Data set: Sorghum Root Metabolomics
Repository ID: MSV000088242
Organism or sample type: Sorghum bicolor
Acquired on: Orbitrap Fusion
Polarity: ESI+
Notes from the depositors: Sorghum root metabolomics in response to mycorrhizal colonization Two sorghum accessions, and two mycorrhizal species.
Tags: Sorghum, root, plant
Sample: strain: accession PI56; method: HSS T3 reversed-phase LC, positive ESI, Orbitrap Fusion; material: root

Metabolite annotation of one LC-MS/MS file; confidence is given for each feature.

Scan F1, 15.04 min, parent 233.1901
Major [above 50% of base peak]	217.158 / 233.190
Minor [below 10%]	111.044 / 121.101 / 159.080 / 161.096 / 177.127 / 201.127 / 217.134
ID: The ion is C16H25O+.
Annotated peaks: 217.158: C15H21O+ (CH4 lost); 233.190: precursor

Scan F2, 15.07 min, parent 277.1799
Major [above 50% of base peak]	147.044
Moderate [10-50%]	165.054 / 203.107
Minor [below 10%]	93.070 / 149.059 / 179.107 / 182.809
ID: Ion C17H25O3+, likely [M+H]+ of C17H24O3; structure open. Class: Cinnamic acids and derivatives.
Annotated peaks: 93.070: C7H9+; 147.044: C9H7O2+; 149.059: C9H9O2+; 165.054: C9H9O3+; 179.107: C11H15O2+ (C6H10O lost); 203.107: C13H15O2+ (C4H10O lost)
Possible structures for C17H24O3 [M+H]+ (probability): 3,5-Di-tert-butyl-4-hydroxycinnamic acid, (E)-, CC(C)(C)c1cc(C=CC(=O)O)cc(C(C)(C)C)c1O, p=0.48; butyl 3-(4-butoxyphenyl)prop-2-enoate, CCCCOC(=O)C=Cc1ccc(OCCCC)cc1, p=0.06; other, p=0.46

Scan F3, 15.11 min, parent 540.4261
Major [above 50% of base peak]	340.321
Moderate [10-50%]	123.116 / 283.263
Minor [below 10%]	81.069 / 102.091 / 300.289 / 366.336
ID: The ion is C31H58NO6+. Class: Fatty Acyls.
Annotated peaks: 102.091: C5H12NO+; 123.116: C9H15+; 283.263: C18H35O2+; 340.321: C21H42NO2+; 366.336: C23H44NO2+
